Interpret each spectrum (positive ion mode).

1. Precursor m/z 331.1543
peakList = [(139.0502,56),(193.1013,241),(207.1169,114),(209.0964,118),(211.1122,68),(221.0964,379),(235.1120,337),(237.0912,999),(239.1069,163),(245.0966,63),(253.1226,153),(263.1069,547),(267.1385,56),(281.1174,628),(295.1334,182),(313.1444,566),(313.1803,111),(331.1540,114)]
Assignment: The ion is C19H23O5+. Eluted at 467 s.
Peak assignments: 331.1540 = C19H23O5+ precursor; 313.1444 = C19H21O4+ loss of H2O; 295.1334 = C19H19O3+ loss of 2 H2O; 281.1174 = C18H17O3+ loss of CH6O2; 267.1385 = C18H19O2+ loss of CH2O2 + H2O; 263.1069 = C18H15O2+ loss of CH8O3; 253.1226 = C17H17O2+ loss of C2H6O3; 245.0966 = C18H13O+ loss of CH10O4; 239.1069 = C16H15O2+ loss of C3H8O3; 237.0912 = C16H13O2+ loss of C3H10O3; 235.1120 = C17H15O+ loss of C2H8O4; 221.0964 = C16H13O+; 211.1122 = C15H15O+; 209.0964 = C15H13O+; 207.1169 = C16H15+; 193.1013 = C15H13+

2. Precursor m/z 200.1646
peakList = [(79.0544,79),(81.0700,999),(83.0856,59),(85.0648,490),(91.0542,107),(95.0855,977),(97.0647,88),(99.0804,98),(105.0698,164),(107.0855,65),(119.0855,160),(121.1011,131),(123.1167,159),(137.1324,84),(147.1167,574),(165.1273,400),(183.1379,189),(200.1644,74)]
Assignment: The ion is C11H22NO2+. Eluted at 466 s.
Peak assignments: 200.1644 = C11H22NO2+ precursor; 183.1379 = C11H19O2+ loss of NH3; 165.1273 = C11H17O+ loss of H2O + NH3; 147.1167 = C11H15+ loss of 2 H2O + NH3; 137.1324 = C10H17+ loss of CH5NO2; 123.1167 = C9H15+ loss of C2H7NO2; 121.1011 = C9H13+ loss of C2H9NO2; 119.0855 = C9H11+ loss of C2H11NO2; 107.0855 = C8H11+ loss of C3H11NO2; 105.0698 = C8H9+ loss of C3H13NO2; 99.0804 = C6H11O+; 97.0647 = C6H9O+; 95.0855 = C7H11+; 91.0542 = C7H7+; 85.0648 = C5H9O+; 83.0856 = C6H11+; 81.0700 = C6H9+; 79.0544 = C6H7+

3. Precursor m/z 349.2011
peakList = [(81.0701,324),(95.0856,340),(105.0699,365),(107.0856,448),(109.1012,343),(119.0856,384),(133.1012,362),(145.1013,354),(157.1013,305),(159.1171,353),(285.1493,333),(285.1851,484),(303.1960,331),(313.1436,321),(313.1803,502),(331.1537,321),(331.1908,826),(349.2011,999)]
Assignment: Likely formula C20H28O5 ([M+H]+, ion C20H29O5+). Eluted at 484 s.
Peak assignments: 349.2011 = C20H29O5+ precursor; 331.1908 = C20H27O4+ loss of H2O; 313.1803 = C20H25O3+ loss of 2 H2O; 303.1960 = C19H27O3+ loss of CH2O2; 285.1851 = C19H25O2+ loss of CH2O2 + H2O; 285.1493 = C18H21O3+ loss of C2H8O2; 159.1171 = C12H15+; 157.1013 = C12H13+; 145.1013 = C11H13+; 133.1012 = C10H13+; 119.0856 = C9H11+; 109.1012 = C8H13+; 107.0856 = C8H11+; 105.0699 = C8H9+; 95.0856 = C7H11+; 81.0701 = C6H9+

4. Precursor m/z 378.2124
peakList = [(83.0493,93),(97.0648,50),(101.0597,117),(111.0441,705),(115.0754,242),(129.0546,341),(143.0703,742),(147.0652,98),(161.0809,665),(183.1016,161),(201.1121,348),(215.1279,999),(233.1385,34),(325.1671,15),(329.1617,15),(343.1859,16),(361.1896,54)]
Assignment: Likely formula C17H28O8 ([M+NH4]+, ion C17H32NO8+). Eluted at 486 s.
Structure candidates for C17H28O8 [M+NH4]+, most likely first: COC(=O)CCCCC(=O)OCCCCOC(=O)CCCCC(=O)O (in silico): 0.07; O=C(O)CCCCCC(=O)OCCCCOC(=O)CCCCC(=O)O (in silico): 0.04; none of these: 0.89
Peak assignments: 215.1279 = C11H19O4+; 201.1121 = C10H17O4+; 183.1016 = C10H15O3+; 161.0809 = C7H13O4+; 147.0652 = C6H11O4+; 143.0703 = C7H11O3+; 129.0546 = C6H9O3+; 115.0754 = C6H11O2+; 111.0441 = C6H7O2+; 101.0597 = C5H9O2+; 97.0648 = C6H9O+; 83.0493 = C5H7O+

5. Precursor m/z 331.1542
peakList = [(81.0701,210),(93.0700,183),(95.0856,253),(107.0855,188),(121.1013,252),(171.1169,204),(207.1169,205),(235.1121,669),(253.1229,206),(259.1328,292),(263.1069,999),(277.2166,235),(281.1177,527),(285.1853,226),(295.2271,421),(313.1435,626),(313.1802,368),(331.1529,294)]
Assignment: The ion is C19H23O5+. Eluted at 495 s.
Peak assignments: 331.1529 = C19H23O5+ precursor; 313.1435 = C19H21O4+ loss of H2O; 281.1177 = C18H17O3+ loss of CH6O2; 263.1069 = C18H15O2+ loss of CH8O3; 259.1328 = C16H19O3+ loss of C3H4O2; 253.1229 = C17H17O2+ loss of C2H6O3; 235.1121 = C17H15O+ loss of C2H8O4; 207.1169 = C16H15+; 171.1169 = C13H15+; 121.1013 = C9H13+; 107.0855 = C8H11+; 95.0856 = C7H11+; 93.0700 = C7H9+; 81.0701 = C6H9+

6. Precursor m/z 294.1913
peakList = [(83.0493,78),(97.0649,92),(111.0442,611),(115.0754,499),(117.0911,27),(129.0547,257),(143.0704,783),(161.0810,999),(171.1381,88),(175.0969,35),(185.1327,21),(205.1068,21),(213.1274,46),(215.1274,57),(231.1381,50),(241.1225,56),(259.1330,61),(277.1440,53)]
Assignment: Likely formula C13H24O6 ([M+NH4]+, ion C13H28NO6+). Eluted at 489 s.
Peak assignments: 215.1274 = C11H19O4+ loss of C2H9NO2; 171.1381 = C10H19O2+; 161.0810 = C7H13O4+; 143.0704 = C7H11O3+; 129.0547 = C6H9O3+; 115.0754 = C6H11O2+; 111.0442 = C6H7O2+; 97.0649 = C6H9O+; 83.0493 = C5H7O+

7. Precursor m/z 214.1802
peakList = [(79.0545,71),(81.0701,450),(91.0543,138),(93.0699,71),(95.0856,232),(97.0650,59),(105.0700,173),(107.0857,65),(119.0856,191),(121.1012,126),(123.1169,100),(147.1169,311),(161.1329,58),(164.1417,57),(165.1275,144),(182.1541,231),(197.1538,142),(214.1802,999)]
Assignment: The ion is C12H24NO2+. Eluted at 468 s.
Peak assignments: 214.1802 = C12H24NO2+ precursor; 197.1538 = C12H21O2+ loss of NH3; 182.1541 = C11H20NO+ loss of CH4O; 165.1275 = C11H17O+ loss of CH7NO; 161.1329 = C12H17+ loss of 2 H2O + NH3; 147.1169 = C11H15+ loss of CH9NO2; 123.1169 = C9H15+ loss of C3H9NO2; 121.1012 = C9H13+ loss of C3H11NO2; 119.0856 = C9H11+ loss of C3H13NO2; 107.0857 = C8H11+; 105.0700 = C8H9+; 97.0650 = C6H9O+; 95.0856 = C7H11+; 93.0699 = C7H9+; 91.0543 = C7H7+; 81.0701 = C6H9+; 79.0545 = C6H7+

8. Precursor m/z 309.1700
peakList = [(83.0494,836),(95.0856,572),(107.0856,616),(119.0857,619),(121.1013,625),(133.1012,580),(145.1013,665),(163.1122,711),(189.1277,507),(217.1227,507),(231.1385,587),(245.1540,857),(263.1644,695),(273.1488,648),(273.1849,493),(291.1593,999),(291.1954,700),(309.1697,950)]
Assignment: The ion is C17H25O5+. Eluted at 466 s.
Peak assignments: 309.1697 = C17H25O5+ precursor; 291.1593 = C17H23O4+ loss of H2O; 273.1488 = C17H21O3+ loss of 2 H2O; 263.1644 = C16H23O3+ loss of CH2O2; 245.1540 = C16H21O2+ loss of CH2O2 + H2O; 231.1385 = C15H19O2+ loss of C2H6O3; 217.1227 = C14H17O2+ loss of C3H8O3; 189.1277 = C13H17O+; 163.1122 = C11H15O+; 145.1013 = C11H13+; 133.1012 = C10H13+; 121.1013 = C9H13+; 119.0857 = C9H11+; 107.0856 = C8H11+; 95.0856 = C7H11+; 83.0494 = C5H7O+

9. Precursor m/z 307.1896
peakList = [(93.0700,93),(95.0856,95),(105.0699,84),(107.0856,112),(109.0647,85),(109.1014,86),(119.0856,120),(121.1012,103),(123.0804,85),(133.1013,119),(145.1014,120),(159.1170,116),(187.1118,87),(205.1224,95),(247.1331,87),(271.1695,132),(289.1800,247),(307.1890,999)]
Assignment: Level 3: related to the [M+H]+ ion of parthenolide, C=C1C(=O)OC2C1CCC(C)=CCCC1(C)OC21, with +C3H6O (+58.0419 Da). So [M+H]+ of C18H26O4. The scaffold is a hypothesis. Eluted at 489 s.
Peak assignments: 307.1890 = C18H27O4+ precursor; 289.1800 = C18H25O3+ loss of H2O; 271.1695 = C18H23O2+ loss of 2 H2O; 247.1331 = C15H19O3+ loss of C3H8O; 205.1224 = C13H17O2+; 187.1118 = C13H15O+; 159.1170 = C12H15+; 145.1014 = C11H13+; 133.1013 = C10H13+; 123.0804 = C8H11O+; 121.1012 = C9H13+; 119.0856 = C9H11+; 109.1014 = C8H13+; 109.0647 = C7H9O+; 107.0856 = C8H11+; 105.0699 = C8H9+; 95.0856 = C7H11+; 93.0700 = C7H9+

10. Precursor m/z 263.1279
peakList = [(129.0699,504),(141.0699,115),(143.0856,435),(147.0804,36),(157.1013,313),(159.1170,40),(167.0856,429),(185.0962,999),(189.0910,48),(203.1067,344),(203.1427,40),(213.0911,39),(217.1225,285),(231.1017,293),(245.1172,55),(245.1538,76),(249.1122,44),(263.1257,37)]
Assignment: The ion is C15H19O4+. Eluted at 495 s.
Peak assignments: 263.1257 = C15H19O4+ precursor; 249.1122 = C14H17O4+ loss of CH2; 245.1172 = C15H17O3+ loss of H2O; 231.1017 = C14H15O3+ loss of CH4O; 217.1225 = C14H17O2+ loss of CH2O2; 203.1067 = C13H15O2+ loss of C2H4O2; 189.0910 = C12H13O2+ loss of C3H6O2; 185.0962 = C13H13O+ loss of C2H6O3; 167.0856 = C13H11+ loss of C2H8O4; 157.1013 = C12H13+; 143.0856 = C11H11+; 141.0699 = C11H9+; 129.0699 = C10H9+

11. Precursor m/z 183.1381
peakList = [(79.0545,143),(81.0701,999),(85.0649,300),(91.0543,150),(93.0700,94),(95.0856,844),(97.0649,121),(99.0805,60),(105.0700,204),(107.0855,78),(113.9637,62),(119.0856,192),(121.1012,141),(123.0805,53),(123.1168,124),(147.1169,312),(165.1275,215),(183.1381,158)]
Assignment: The ion is C11H19O2+. Eluted at 467 s.
Peak assignments: 183.1381 = C11H19O2+ precursor; 165.1275 = C11H17O+ loss of H2O; 147.1169 = C11H15+ loss of 2 H2O; 123.1168 = C9H15+ loss of C2H4O2; 123.0805 = C8H11O+ loss of C3H8O; 121.1012 = C9H13+ loss of C2H6O2; 119.0856 = C9H11+ loss of C2H8O2; 107.0855 = C8H11+ loss of C3H8O2; 105.0700 = C8H9+ loss of C3H10O2; 99.0805 = C6H11O+ loss of C5H8O; 97.0649 = C6H9O+ loss of C5H10O; 95.0856 = C7H11+ loss of C4H8O2; 93.0700 = C7H9+ loss of C4H10O2; 91.0543 = C7H7+ loss of C4H12O2; 85.0649 = C5H9O+ loss of C6H10O; 81.0701 = C6H9+; 79.0545 = C6H7+

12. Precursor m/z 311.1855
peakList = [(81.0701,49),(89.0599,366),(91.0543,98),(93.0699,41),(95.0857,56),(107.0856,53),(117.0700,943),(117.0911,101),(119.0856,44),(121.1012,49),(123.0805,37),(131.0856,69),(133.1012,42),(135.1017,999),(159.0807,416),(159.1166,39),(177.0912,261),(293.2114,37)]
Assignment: The ion is C17H27O5+. Eluted at 490 s.
Peak assignments: 177.0912 = C11H13O2+; 159.0807 = C11H11O+; 135.1017 = C6H15O3+; 133.1012 = C10H13+; 131.0856 = C10H11+; 121.1012 = C9H13+; 119.0856 = C9H11+; 117.0911 = C6H13O2+; 117.0700 = C9H9+; 107.0856 = C8H11+; 95.0857 = C7H11+; 93.0699 = C7H9+; 91.0543 = C7H7+; 81.0701 = C6H9+

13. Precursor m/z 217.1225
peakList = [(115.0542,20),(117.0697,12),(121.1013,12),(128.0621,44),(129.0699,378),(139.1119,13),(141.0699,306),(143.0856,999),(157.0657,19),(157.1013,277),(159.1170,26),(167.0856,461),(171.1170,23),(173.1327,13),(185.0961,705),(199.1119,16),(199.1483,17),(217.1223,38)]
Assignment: The ion is C14H17O2+. May be an in-source fragment of scan 10. Eluted at 491 s.
Peak assignments: 217.1223 = C14H17O2+ precursor; 185.0961 = C13H13O+ loss of CH4O; 167.0856 = C13H11+ loss of CH6O2; 157.1013 = C12H13+ loss of C2H4O2; 143.0856 = C11H11+ loss of C3H6O2; 141.0699 = C11H9+ loss of C3H8O2; 129.0699 = C10H9+ loss of C4H8O2

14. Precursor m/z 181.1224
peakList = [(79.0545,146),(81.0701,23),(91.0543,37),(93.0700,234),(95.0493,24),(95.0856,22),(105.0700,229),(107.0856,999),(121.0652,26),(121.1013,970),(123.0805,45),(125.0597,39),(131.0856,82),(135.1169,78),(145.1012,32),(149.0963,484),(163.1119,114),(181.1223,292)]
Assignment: The ion is C11H17O2+. Eluted at 463 s.
Peak assignments: 181.1223 = C11H17O2+ precursor; 163.1119 = C11H15O+ loss of H2O; 149.0963 = C10H13O+ loss of CH4O; 135.1169 = C10H15+ loss of CH2O2; 131.0856 = C10H11+ loss of CH6O2; 123.0805 = C8H11O+ loss of C3H6O; 121.1013 = C9H13+ loss of C2H4O2; 107.0856 = C8H11+ loss of C3H6O2; 105.0700 = C8H9+ loss of C3H8O2; 93.0700 = C7H9+ loss of C4H8O2; 79.0545 = C6H7+

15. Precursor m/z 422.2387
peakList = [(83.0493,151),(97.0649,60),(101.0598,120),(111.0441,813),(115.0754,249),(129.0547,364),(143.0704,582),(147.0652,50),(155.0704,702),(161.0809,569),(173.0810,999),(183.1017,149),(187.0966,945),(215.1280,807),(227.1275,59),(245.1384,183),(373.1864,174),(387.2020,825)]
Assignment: Likely formula C19H32O9 ([M+NH4]+, ion C19H36NO9+). Eluted at 488 s.
Peak assignments: 387.2020 = C19H31O8+ loss of H2O + NH3; 373.1864 = C18H29O8+ loss of CH7NO; 245.1384 = C12H21O5+; 227.1275 = C12H19O4+; 215.1280 = C11H19O4+; 187.0966 = C9H15O4+; 183.1017 = C10H15O3+; 173.0810 = C8H13O4+; 161.0809 = C7H13O4+; 155.0704 = C8H11O3+; 147.0652 = C6H11O4+; 143.0704 = C7H11O3+; 129.0547 = C6H9O3+; 115.0754 = C6H11O2+; 111.0441 = C6H7O2+; 101.0598 = C5H9O2+; 97.0649 = C6H9O+; 83.0493 = C5H7O+

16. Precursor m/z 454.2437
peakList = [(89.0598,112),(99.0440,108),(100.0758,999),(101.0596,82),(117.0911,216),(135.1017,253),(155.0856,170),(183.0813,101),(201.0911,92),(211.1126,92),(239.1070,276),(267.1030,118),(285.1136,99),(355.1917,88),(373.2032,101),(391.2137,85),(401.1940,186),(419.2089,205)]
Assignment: The ion is C23H36NO8+. Eluted at 470 s.
Peak assignments: 355.1917 = C22H27O4+ loss of CH9NO4; 239.1070 = C16H15O2+; 211.1126 = C15H15O+; 201.0911 = C13H13O2+; 183.0813 = C13H11O+; 155.0856 = C12H11+; 135.1017 = C6H15O3+; 117.0911 = C6H13O2+; 101.0596 = C5H9O2+; 99.0440 = C5H7O2+; 89.0598 = C4H9O2+

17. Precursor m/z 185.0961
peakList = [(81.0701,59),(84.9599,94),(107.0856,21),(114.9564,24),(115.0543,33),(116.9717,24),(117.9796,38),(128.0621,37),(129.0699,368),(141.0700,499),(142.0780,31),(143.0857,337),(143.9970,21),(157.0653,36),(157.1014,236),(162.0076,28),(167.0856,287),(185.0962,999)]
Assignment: The ion is C13H13O+. Co-elutes with scan 13, which gives this ion as a fragment: possibly formed in the source. Eluted at 492 s.
Peak assignments: 185.0962 = C13H13O+ precursor; 167.0856 = C13H11+ loss of H2O; 157.1014 = C12H13+ loss of CO; 157.0653 = C11H9O+ loss of C2H4; 143.0857 = C11H11+ loss of C2H2O; 141.0700 = C11H9+ loss of C2H4O; 129.0699 = C10H9+ loss of C3H4O; 115.0543 = C9H7+ loss of C4H6O; 81.0701 = C6H9+

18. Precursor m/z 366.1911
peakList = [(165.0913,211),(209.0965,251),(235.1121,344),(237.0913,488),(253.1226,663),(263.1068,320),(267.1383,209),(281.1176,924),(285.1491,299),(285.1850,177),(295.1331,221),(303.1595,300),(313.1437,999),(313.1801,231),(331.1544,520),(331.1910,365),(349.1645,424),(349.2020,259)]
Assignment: Likely formula C19H24O6 ([M+NH4]+, ion C19H28NO6+). Eluted at 474 s.
Peak assignments: 349.1645 = C19H25O6+ loss of NH3; 331.1544 = C19H23O5+ loss of H2O + NH3; 313.1437 = C19H21O4+ loss of 2 H2O + NH3; 303.1595 = C18H23O4+ loss of CH5NO2; 295.1331 = C19H19O3+ loss of H9NO3; 285.1491 = C18H21O3+ loss of CH7NO3; 281.1176 = C18H17O3+ loss of CH11NO3; 267.1383 = C18H19O2+ loss of CH9NO4; 263.1068 = C18H15O2+; 253.1226 = C17H17O2+; 237.0913 = C16H13O2+; 235.1121 = C17H15O+; 165.0913 = C10H13O2+

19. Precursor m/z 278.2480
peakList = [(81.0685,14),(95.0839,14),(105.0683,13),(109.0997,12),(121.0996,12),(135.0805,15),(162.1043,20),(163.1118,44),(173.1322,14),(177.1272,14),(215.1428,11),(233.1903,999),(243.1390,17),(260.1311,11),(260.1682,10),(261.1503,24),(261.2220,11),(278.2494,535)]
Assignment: The ion is C18H32NO+. Eluted at 495 s.
Peak assignments: 278.2494 = C18H32NO+ precursor; 233.1903 = C16H25O+ loss of C2H7N; 163.1118 = C11H15O+

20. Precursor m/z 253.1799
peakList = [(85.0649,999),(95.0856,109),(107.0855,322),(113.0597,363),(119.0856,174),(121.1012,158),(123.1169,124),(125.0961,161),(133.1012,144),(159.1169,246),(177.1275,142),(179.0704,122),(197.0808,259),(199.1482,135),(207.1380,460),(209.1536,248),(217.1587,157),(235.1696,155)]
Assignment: The ion is C15H25O3+. Eluted at 485 s.
Peak assignments: 235.1696 = C15H23O2+ loss of H2O; 217.1587 = C15H21O+ loss of 2 H2O; 209.1536 = C13H21O2+ loss of C2H4O; 207.1380 = C13H19O2+ loss of C2H6O; 199.1482 = C15H19+ loss of 3 H2O; 177.1275 = C12H17O+ loss of C3H8O2; 159.1169 = C12H15+ loss of C3H10O3; 133.1012 = C10H13+; 125.0961 = C8H13O+; 123.1169 = C9H15+; 121.1012 = C9H13+; 119.0856 = C9H11+; 113.0597 = C6H9O2+; 107.0855 = C8H11+; 95.0856 = C7H11+; 85.0649 = C5H9O+

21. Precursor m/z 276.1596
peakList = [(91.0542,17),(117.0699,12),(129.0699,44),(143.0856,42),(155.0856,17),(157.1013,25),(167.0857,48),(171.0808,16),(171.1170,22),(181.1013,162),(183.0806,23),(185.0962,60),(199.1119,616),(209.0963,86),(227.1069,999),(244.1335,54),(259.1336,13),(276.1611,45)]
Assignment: The ion is C16H22NO3+. Eluted at 471 s.
Peak assignments: 276.1611 = C16H22NO3+ precursor; 244.1335 = C15H18NO2+ loss of CH4O; 227.1069 = C15H15O2+ loss of CH7NO; 209.0963 = C15H13O+ loss of CH9NO2; 199.1119 = C14H15O+ loss of C2H7NO2; 185.0962 = C13H13O+ loss of C3H9NO2; 181.1013 = C14H13+ loss of C2H9NO3; 167.0857 = C13H11+; 143.0856 = C11H11+; 129.0699 = C10H9+

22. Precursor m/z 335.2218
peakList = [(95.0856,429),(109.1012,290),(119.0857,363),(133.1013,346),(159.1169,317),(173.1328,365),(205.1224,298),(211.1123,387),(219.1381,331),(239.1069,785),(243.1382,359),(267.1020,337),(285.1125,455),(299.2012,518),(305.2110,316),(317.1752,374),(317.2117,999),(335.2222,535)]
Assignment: The ion is C20H31O4+. Eluted at 488 s.
Peak assignments: 335.2222 = C20H31O4+ precursor; 317.2117 = C20H29O3+ loss of H2O; 305.2110 = C19H29O3+ loss of CH2O; 299.2012 = C20H27O2+ loss of 2 H2O; 219.1381 = C14H19O2+; 205.1224 = C13H17O2+; 173.1328 = C13H17+; 159.1169 = C12H15+; 133.1013 = C10H13+; 119.0857 = C9H11+; 109.1012 = C8H13+; 95.0856 = C7H11+

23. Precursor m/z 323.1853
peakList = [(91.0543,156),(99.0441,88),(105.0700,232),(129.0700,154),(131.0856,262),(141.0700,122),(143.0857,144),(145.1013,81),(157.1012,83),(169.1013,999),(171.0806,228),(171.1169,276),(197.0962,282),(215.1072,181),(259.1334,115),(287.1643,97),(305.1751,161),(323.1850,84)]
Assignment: The ion is C18H27O5+. Eluted at 476 s.
Peak assignments: 323.1850 = C18H27O5+ precursor; 305.1751 = C18H25O4+ loss of H2O; 287.1643 = C18H23O3+ loss of 2 H2O; 259.1334 = C16H19O3+ loss of C2H8O2; 171.1169 = C13H15+; 171.0806 = C12H11O+; 169.1013 = C13H13+; 157.1012 = C12H13+; 145.1013 = C11H13+; 143.0857 = C11H11+; 141.0700 = C11H9+; 131.0856 = C10H11+; 129.0700 = C10H9+; 105.0700 = C8H9+; 99.0441 = C5H7O2+; 91.0543 = C7H7+

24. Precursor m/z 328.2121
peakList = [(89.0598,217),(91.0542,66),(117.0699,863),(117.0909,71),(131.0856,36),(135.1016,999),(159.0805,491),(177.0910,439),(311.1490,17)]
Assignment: The ion is C17H30NO5+. Eluted at 489 s.
Peak assignments: 177.0910 = C11H13O2+; 159.0805 = C11H11O+; 135.1016 = C6H15O3+; 117.0909 = C6H13O2+; 117.0699 = C9H9+; 91.0542 = C7H7+

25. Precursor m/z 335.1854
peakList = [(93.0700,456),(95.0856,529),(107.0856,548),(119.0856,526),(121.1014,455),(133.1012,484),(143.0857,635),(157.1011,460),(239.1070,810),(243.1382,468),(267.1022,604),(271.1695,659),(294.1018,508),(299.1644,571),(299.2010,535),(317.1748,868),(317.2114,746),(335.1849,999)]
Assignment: The ion is C19H27O5+. Eluted at 476 s.
Peak assignments: 335.1849 = C19H27O5+ precursor; 317.1748 = C19H25O4+ loss of H2O; 299.1644 = C19H23O3+ loss of 2 H2O; 271.1695 = C18H23O2+ loss of CH2O2 + H2O; 243.1382 = C16H19O2+ loss of C3H8O3; 239.1070 = C16H15O2+ loss of C3H12O3; 157.1011 = C12H13+; 143.0857 = C11H11+; 133.1012 = C10H13+; 121.1014 = C9H13+; 119.0856 = C9H11+; 107.0856 = C8H11+; 95.0856 = C7H11+; 93.0700 = C7H9+

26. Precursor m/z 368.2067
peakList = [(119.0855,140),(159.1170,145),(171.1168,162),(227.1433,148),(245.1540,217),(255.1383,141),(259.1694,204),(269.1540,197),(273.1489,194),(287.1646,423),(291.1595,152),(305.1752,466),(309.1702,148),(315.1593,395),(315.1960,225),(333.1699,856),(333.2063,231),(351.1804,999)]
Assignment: Likely formula C19H26O6 ([M+NH4]+, ion C19H30NO6+). Eluted at 464 s.
Peak assignments: 351.1804 = C19H27O6+ loss of NH3; 333.1699 = C19H25O5+ loss of H2O + NH3; 315.1593 = C19H23O4+ loss of 2 H2O + NH3; 309.1702 = C17H25O5+ loss of C2H5NO; 305.1752 = C18H25O4+ loss of CH5NO2; 291.1595 = C17H23O4+ loss of C2H7NO2; 287.1646 = C18H23O3+ loss of CH7NO3; 273.1489 = C17H21O3+ loss of C2H9NO3; 269.1540 = C18H21O2+ loss of CH9NO4; 259.1694 = C17H23O2+; 255.1383 = C17H19O2+; 245.1540 = C16H21O2+; 227.1433 = C16H19O+; 171.1168 = C13H15+; 159.1170 = C12H15+; 119.0855 = C9H11+

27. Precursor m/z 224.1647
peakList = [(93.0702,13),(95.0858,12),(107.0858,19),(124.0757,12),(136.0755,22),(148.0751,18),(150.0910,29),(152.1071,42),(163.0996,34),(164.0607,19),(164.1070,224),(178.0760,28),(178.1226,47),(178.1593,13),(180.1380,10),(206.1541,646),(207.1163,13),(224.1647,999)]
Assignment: The ion is C13H22NO2+. Eluted at 491 s.
Peak assignments: 224.1647 = C13H22NO2+ precursor; 206.1541 = C13H20NO+ loss of H2O; 178.1226 = C11H16NO+ loss of C2H6O; 164.1070 = C10H14NO+ loss of C3H8O; 152.1071 = C9H14NO+ loss of C4H8O; 150.0910 = C9H12NO+ loss of C4H10O

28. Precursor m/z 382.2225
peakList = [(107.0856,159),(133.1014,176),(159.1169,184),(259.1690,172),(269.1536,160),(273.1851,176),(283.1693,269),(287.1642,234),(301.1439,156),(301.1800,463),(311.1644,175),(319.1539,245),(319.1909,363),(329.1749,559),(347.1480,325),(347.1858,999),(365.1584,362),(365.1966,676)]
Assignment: Likely formula C20H28O6 ([M+NH4]+, ion C20H32NO6+). Eluted at 464 s.
Peak assignments: 365.1966 = C20H29O6+ loss of NH3; 347.1858 = C20H27O5+ loss of H2O + NH3; 329.1749 = C20H25O4+ loss of 2 H2O + NH3; 319.1909 = C19H27O4+ loss of CH5NO2; 319.1539 = C18H23O5+ loss of C2H9NO; 311.1644 = C20H23O3+ loss of H9NO3; 301.1800 = C19H25O3+ loss of CH7NO3; 301.1439 = C18H21O4+ loss of C2H11NO2; 287.1642 = C18H23O3+ loss of C2H9NO3; 283.1693 = C19H23O2+ loss of CH9NO4; 273.1851 = C18H25O2+; 269.1536 = C18H21O2+; 259.1690 = C17H23O2+; 159.1169 = C12H15+; 133.1014 = C10H13+; 107.0856 = C8H11+

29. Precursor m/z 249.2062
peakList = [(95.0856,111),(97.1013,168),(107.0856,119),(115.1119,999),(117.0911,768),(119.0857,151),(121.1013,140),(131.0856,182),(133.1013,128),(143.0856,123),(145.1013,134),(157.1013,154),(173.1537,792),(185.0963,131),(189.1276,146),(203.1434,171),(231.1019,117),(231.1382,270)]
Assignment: Likely formula C13H28O4 ([M+H]+, ion C13H29O4+). Eluted at 497 s.
Peak assignments: 173.1537 = C10H21O2+ loss of C3H8O2; 133.1013 = C10H13+; 121.1013 = C9H13+; 119.0857 = C9H11+; 117.0911 = C6H13O2+; 115.1119 = C7H15O+; 107.0856 = C8H11+; 97.1013 = C7H13+; 95.0856 = C7H11+

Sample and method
Source given for the study: environmental samples
Instrument: Q Exactive
Study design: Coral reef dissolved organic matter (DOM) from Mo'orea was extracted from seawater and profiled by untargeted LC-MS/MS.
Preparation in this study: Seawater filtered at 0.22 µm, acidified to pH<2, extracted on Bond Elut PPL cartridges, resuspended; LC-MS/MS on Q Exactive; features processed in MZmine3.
Method: Q Exactive LC-MS/MS, PPL extract
Material: seawater DOM (PPL extract)
Setting: coral reef, Mo'orea
Dataset: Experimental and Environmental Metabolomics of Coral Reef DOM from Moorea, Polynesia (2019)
